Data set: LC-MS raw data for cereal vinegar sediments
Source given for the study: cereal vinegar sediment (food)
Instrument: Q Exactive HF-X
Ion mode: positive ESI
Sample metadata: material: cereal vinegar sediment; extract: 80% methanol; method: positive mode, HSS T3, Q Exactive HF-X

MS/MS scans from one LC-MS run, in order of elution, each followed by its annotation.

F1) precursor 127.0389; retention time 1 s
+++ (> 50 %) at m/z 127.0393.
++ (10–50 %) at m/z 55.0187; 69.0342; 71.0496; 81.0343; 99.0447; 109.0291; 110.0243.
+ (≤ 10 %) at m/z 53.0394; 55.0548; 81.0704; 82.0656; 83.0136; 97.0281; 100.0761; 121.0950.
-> Composition C6H7O3+; not identified further. (p = 1.00).
Peak formulas, by exact mass: 53.0394 C4H5+ (loss of C2H2O3) | 55.0187 C3H3O+ (loss of C3H4O2) | 55.0548 C4H7+ (loss of C2O3) | 69.0342 C4H5O+ (loss of C2H2O2) | 71.0496 C4H7O+ (loss of C2O2) | 81.0343 C5H5O+ (loss of CH2O2) | 83.0136 C4H3O2+ (loss of C2H4O) | 97.0281 C5H5O2+ (loss of CH2O) | 99.0447 C5H7O2+ (loss of CO) | 109.0291 C6H5O2+ (loss of H2O) | 127.0393 precursor

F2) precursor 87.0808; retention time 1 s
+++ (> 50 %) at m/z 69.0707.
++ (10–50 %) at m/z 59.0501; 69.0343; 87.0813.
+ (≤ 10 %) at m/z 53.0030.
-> C5H11O+; most likely C5H10O as [M+H]+. No structure assigned. (p = 0.98).
Candidates for C5H10O [M+H]+, with the chance of each: Cyclopentanol, OC1CCCC1 (0.13) | 2-Methyltetrahydrofuran, CC1CCCO1 (0.05) | Isoprenol, C=C(C)CCO (0.04) | Tetrahydropyran, C1CCOCC1 (0.03) | other (0.75)
Peak formulas, by exact mass: 59.0501 C3H7O+ (loss of C2H4) | 69.0707 C5H9+ (loss of H2O) | 87.0813 precursor

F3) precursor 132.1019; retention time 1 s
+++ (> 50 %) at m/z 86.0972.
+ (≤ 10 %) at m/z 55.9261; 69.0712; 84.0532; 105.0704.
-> C6H14NO2+; most likely C6H13NO2 as [M+H]+. No structure assigned. Class: Carboxylic acids and derivatives. (p = 0.98).
Candidates for C6H13NO2 [M+H]+, with the chance of each: Leucine, CC(C)CC(N)C(=O)O (0.26) | Norleucine, CCCCC(N)C(=O)O (0.16) | Isoleucine, CCC(C)C(N)C(=O)O (0.05) | other (0.53)
Peak formulas, by exact mass: 86.0972 C5H12N+ (loss of CH2O2)

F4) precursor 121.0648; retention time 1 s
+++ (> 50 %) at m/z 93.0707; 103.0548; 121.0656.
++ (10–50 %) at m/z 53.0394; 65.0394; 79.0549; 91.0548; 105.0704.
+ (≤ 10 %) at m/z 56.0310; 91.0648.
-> Composition C8H9O+; not identified further. (p = 1.00).
Peak formulas, by exact mass: 53.0394 C4H5+ (loss of C4H4O) | 65.0394 C5H5+ (loss of C3H4O) | 79.0549 C6H7+ (loss of C2H2O) | 91.0548 C7H7+ (loss of CH2O) | 93.0707 C7H9+ (loss of CO) | 103.0548 C8H7+ (loss of H2O) | 121.0656 precursor

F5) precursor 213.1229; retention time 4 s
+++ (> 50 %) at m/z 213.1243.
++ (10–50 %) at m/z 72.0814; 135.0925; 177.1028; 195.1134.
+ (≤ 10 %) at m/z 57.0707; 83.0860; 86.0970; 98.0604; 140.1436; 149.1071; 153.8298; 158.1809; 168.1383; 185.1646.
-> C10H17N2O3+; most likely C10H16N2O3 as [M+H]+. No structure assigned. (p = 0.93).
Candidates for C10H16N2O3 [M+H]+, with the chance of each: Cc1cnc(C)c(CC(O)C(O)CO)n1 (in silico) (0.08) | 4-(5,6-dimethylpyrazin-2-yl)butane-1,2,3-triol, Cc1ncc(CC(O)C(O)CO)nc1C (0.07) | Cc1cnc(CC(O)C(O)CO)c(C)n1 (in silico) (0.04) | other (0.81)
Peak formulas, by exact mass: 57.0707 C4H9+ (loss of C6H8N2O3) | 72.0814 C4H10N+ (loss of C6H7NO3) | 83.0860 C6H11+ (loss of C4H6N2O3) | 86.0970 C5H12N+ (loss of C5H5NO3) | 98.0604 C5H8NO+ (loss of C5H9NO2) | 135.0925 C8H11N2+ (loss of C2H6O3) | 149.1071 C9H13N2+ (loss of CH2O2 + H2O) | 177.1028 C10H13N2O+ (loss of 2 H2O) | 195.1134 C10H15N2O2+ (loss of H2O) | 213.1243 precursor

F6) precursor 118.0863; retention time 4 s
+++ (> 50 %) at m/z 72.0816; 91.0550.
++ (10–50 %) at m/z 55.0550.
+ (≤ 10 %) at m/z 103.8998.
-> Composition C5H12NO2+; not identified further. Class: Carboxylic acids and derivatives. (p = 1.00).
Peak formulas, by exact mass: 55.0550 C4H7+ (loss of CH5NO2) | 72.0816 C4H10N+ (loss of CH2O2)

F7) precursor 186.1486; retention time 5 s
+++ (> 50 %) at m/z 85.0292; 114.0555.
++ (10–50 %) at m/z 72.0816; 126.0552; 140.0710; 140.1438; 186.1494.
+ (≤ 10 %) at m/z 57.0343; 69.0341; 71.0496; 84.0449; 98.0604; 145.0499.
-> C10H20NO2+; most likely C10H19NO2 as [M+H]+. No structure assigned. (p = 0.95).
Peak formulas, by exact mass: 57.0343 C3H5O+ (loss of C7H15NO) | 69.0341 C4H5O+ (loss of C6H15NO) | 71.0496 C4H7O+ (loss of C6H13NO) | 72.0816 C4H10N+ (loss of C6H10O2) | 84.0449 C4H6NO+ (loss of C6H14O) | 85.0292 C4H5O2+ (loss of C6H15N) | 98.0604 C5H8NO+ (loss of C5H12O) | 114.0555 C5H8NO2+ (loss of C5H12) | 140.1438 C9H18N+ (loss of CH2O2) | 186.1494 precursor

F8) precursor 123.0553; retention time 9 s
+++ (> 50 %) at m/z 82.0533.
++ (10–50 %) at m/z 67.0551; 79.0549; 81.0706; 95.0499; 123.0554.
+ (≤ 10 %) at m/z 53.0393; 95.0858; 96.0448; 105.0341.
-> Composition C6H7N2O+; not identified further. (p = 0.95).
Peak formulas, by exact mass: 67.0551 C5H7+ (loss of CN2O) | 123.0554 precursor

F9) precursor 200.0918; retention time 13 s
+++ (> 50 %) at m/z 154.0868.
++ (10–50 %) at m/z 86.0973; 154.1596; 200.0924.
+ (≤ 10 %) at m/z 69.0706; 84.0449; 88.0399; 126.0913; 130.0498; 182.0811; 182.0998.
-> Composition C9H14NO4+; not identified further. Class: Carboxylic acids and derivatives. (p = 1.00).
Peak formulas, by exact mass: 69.0706 C5H9+ (loss of C4H5NO4) | 84.0449 C4H6NO+ (loss of C5H8O3) | 86.0973 C5H12N+ (loss of C4H2O4) | 88.0399 C3H6NO2+ (loss of C6H8O2) | 126.0913 C7H12NO+ (loss of C2H2O3) | 154.0868 C8H12NO2+ (loss of CH2O2) | 182.0811 C9H12NO3+ (loss of H2O) | 200.0924 precursor

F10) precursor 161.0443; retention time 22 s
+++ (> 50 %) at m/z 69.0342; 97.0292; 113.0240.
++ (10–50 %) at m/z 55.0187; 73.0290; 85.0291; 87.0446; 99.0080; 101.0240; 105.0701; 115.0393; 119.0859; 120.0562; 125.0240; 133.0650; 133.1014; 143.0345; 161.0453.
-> Composition C6H9O5+; not identified further. (p = 1.00).
Peak formulas, by exact mass: 55.0187 C3H3O+ (loss of C3H6O4) | 69.0342 C4H5O+ (loss of C2H4O4) | 73.0290 C3H5O2+ (loss of C3H4O3) | 85.0291 C4H5O2+ (loss of C2H4O3) | 87.0446 C4H7O2+ (loss of C2H2O3) | 97.0292 C5H5O2+ (loss of CH2O2 + H2O) | 99.0080 C4H3O3+ (loss of C2H6O2) | 101.0240 C4H5O3+ (loss of C2H4O2) | 113.0240 C5H5O3+ (loss of CH4O2) | 115.0393 C5H7O3+ (loss of CH2O2) | 125.0240 C6H5O3+ (loss of 2 H2O) | 143.0345 C6H7O4+ (loss of H2O) | 161.0453 precursor

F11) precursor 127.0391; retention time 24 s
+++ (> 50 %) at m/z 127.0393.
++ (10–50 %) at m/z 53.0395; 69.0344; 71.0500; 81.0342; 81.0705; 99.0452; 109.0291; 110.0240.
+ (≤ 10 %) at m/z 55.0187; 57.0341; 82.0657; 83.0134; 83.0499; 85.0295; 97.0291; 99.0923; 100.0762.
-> Composition C6H7O3+; not identified further. (p = 1.00).
Peak formulas, by exact mass: 53.0395 C4H5+ (loss of C2H2O3) | 55.0187 C3H3O+ (loss of C3H4O2) | 57.0341 C3H5O+ (loss of C3H2O2) | 69.0344 C4H5O+ (loss of C2H2O2) | 71.0500 C4H7O+ (loss of C2O2) | 81.0342 C5H5O+ (loss of CH2O2) | 83.0134 C4H3O2+ (loss of C2H4O) | 83.0499 C5H7O+ (loss of CO2) | 85.0295 C4H5O2+ (loss of C2H2O) | 97.0291 C5H5O2+ (loss of CH2O) | 99.0452 C5H7O2+ (loss of CO) | 109.0291 C6H5O2+ (loss of H2O) | 127.0393 precursor

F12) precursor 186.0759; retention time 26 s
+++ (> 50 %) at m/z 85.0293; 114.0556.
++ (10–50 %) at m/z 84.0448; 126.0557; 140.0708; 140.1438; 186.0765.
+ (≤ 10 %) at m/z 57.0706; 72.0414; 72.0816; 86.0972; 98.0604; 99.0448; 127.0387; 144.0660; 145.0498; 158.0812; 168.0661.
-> Composition C8H12NO4+; not identified further. (p = 0.99).
Peak formulas, by exact mass: 72.0816 C4H10N+ (loss of C4H2O4) | 84.0448 C4H6NO+ (loss of C4H6O3) | 85.0293 C4H5O2+ (loss of C4H7NO2) | 86.0972 C5H12N+ (loss of C3O4) | 98.0604 C5H8NO+ (loss of C3H4O3) | 99.0448 C5H7O2+ (loss of C3H5NO2) | 114.0556 C5H8NO2+ (loss of C3H4O2) | 126.0557 C6H8NO2+ (loss of C2H4O2) | 127.0387 C6H7O3+ (loss of C2H5NO) | 140.0708 C7H10NO2+ (loss of CH2O2) | 144.0660 C6H10NO3+ (loss of C2H2O) | 145.0498 C6H9O4+ (loss of C2H3N) | 158.0812 C7H12NO3+ (loss of CO) | 168.0661 C8H10NO3+ (loss of H2O) | 186.0765 precursor
